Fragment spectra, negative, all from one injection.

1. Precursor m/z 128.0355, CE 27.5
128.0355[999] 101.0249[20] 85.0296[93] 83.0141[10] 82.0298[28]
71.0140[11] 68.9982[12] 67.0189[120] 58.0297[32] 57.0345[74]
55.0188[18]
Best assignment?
Peaks explained: 101.0249 C4H5O3-, 85.0296 C4H5O2-, 82.0298 C4H4NO-, 67.0189 C4H3O-, 58.0297 C2H4NO-, 57.0345 C3H5O-. Ion formula C5H6NO3-; adduct and structure open.

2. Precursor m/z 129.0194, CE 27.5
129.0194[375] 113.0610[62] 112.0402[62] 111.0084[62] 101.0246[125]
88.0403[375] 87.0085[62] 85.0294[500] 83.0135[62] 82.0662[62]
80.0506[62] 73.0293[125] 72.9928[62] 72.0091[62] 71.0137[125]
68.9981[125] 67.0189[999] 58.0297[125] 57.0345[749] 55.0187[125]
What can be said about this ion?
Ion formula C5H5O4-; adduct and structure open.

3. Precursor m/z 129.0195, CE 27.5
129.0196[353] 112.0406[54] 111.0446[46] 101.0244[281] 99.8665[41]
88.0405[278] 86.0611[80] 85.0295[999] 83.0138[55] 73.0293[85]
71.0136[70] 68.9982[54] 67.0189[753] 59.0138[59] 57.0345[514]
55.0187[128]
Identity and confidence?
Assigned ions: 101.0244 C4H5O3-, 85.0295 C4H5O2-, 67.0189 C4H3O-, 57.0345 C3H5O-. Ion formula C5H5O4-; adduct and structure open.

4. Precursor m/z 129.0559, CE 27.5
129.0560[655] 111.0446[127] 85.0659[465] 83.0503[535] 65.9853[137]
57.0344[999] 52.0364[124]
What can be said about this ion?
Peaks explained: 111.0446 C6H7O2-, 85.0659 C5H9O-, 83.0503 C5H7O-, 57.0344 C3H5O-. Ion formula C6H9O3-; adduct and structure open.

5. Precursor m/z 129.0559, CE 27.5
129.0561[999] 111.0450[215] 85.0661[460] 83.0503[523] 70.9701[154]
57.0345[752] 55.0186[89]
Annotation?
Ion formula C6H9O3-; adduct and structure open.

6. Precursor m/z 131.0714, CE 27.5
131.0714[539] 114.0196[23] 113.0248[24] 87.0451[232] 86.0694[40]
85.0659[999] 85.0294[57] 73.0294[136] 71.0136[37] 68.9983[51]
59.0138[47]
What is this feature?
Main product ions: 87.0451 C4H7O2-, 85.0659 C5H9O-, 85.0294 C4H5O2-, 73.0294 C3H5O2-, 68.9983 C3HO2-, 59.0138 C2H3O2-. Ion formula C6H11O3-; adduct and structure open.

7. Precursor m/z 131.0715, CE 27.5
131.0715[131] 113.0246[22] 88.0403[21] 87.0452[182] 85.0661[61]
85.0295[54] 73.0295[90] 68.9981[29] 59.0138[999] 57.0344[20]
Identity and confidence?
Fragment formulas: 87.0452 C4H7O2-, 85.0661 C5H9O-, 73.0295 C3H5O2-, 59.0138 C2H3O2-. Ion formula C6H11O3-; adduct and structure open.

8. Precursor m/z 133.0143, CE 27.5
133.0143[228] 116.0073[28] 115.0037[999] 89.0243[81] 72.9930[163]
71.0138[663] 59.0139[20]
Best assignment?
Fragment formulas: 115.0037 C4H3O4-, 71.0138 C3H3O2-. Ion formula C4H5O5-; adduct and structure open. Class: Hydroxy acids and derivatives.

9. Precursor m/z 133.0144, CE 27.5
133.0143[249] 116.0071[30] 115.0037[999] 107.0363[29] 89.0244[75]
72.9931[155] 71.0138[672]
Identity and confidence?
Assigned ions: 115.0037 C4H3O4-, 72.9931 C2HO3-, 71.0138 C3H3O2-. Ion formula C4H5O5-; adduct and structure open.

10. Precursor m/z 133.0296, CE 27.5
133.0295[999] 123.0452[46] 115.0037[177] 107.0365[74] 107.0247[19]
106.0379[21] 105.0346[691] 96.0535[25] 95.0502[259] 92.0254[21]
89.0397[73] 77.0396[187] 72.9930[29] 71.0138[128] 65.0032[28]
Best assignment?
Fragments: 105.0346 C7H5O-, 77.0396 C6H5-. C8H5O2-; most likely C8H6O2 as [M-H]-. No structure assigned.
Structure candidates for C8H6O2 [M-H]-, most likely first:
2-hydroxybicyclo[4.2.0]octa-1(6),2,4-trien-7-one, O=C1Cc2c(O)cccc21 (9%)
Benzofuran-5-ol, Oc1ccc2occc2c1 (3%)
other (88%)

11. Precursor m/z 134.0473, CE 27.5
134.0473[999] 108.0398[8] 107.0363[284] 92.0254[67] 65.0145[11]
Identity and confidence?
Assigned ions: 107.0363 C4H3N4-, 92.0254 C4H2N3-. C5H5N5, seen as [M-H]-; assigned to Adenine, Nc1nc[nH]c2ncnc1-2.
Structure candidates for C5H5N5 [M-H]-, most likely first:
Adenine, Nc1nc[nH]c2ncnc1-2 (95%)
other (5%)

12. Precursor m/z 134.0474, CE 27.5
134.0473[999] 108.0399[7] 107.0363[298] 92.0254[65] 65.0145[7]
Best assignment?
Peaks explained: 107.0363 C4H3N4-, 92.0254 C4H2N3-. C5H5N5, seen as [M-H]-; assigned to Adenine, Nc1nc[nH]c2ncnc1-2.
Structure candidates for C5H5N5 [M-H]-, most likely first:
Adenine, Nc1nc[nH]c2ncnc1-2 (95%)
other (5%)

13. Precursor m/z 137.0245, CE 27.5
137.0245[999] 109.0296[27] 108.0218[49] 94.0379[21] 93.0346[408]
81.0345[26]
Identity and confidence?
Fragments: 109.0296 C6H5O2-, 93.0346 C6H5O-. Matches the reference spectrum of 4-Hydroxybenzoic acid. Formula C7H6O3, ion [M-H]-, structure O=C(O)c1ccc(O)cc1. Compound class: Benzene and substituted derivatives. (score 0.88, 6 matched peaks).

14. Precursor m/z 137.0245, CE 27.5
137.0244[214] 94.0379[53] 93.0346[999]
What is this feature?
C7H5O3-; most likely C7H6O3 as [M-H]-. No structure assigned.
Structure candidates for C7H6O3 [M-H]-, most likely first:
Salicylic acid, O=C(O)c1ccccc1O (31%)
3-hydroxybenzoic acid, O=C(O)c1cccc(O)c1 (11%)
4-Hydroxybenzoic acid, O=C(O)c1ccc(O)cc1 (10%)
other (48%)

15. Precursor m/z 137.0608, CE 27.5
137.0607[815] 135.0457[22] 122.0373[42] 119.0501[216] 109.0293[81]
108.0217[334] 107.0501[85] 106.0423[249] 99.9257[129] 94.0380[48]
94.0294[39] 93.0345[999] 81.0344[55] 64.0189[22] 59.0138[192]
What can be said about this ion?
Fragment formulas: 119.0501 C8H7O-, 93.0345 C6H5O-. Ion formula C8H9O2-; adduct and structure open. Class: Phenols.

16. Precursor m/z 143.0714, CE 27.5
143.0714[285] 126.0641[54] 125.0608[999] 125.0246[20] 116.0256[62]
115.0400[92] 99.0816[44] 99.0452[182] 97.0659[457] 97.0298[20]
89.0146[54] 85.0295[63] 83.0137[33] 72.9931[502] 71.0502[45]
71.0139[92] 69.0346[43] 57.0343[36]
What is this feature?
Fragment formulas: 125.0608 C7H9O2-, 115.0400 C5H7O3-, 99.0452 C5H7O2-, 97.0659 C6H9O-, 72.9931 C2HO3-, 71.0139 C3H3O2-. Ion formula C7H11O3-; adduct and structure open.

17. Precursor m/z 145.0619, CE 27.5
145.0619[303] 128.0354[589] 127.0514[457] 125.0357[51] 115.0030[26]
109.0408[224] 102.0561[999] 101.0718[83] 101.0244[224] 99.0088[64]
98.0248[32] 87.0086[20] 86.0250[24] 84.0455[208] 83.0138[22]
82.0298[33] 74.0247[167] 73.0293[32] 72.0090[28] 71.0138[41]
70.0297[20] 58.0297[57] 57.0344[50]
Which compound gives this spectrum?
Peaks explained: 128.0354 C5H6NO3-, 127.0514 C5H7N2O2-, 109.0408 C5H5N2O-, 102.0561 C4H8NO2-, 84.0455 C4H6NO-, 74.0247 C2H4NO2-. Putatively Glutamine (C5H10N2O3, [M-H]-): N=C(O)CCC(N)C(=O)O. (Carboxylic acids and derivatives). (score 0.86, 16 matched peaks).

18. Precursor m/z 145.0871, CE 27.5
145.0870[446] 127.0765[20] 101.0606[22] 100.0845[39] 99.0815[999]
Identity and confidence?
Ion formula C7H13O3-; adduct and structure open.

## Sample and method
Organism listed for the study: Rostellularia procumbens
Instrument: Q Exactive
Dataset: Reference metabolome of Rostellularia procumbens, several tissues, redundant spectra removed
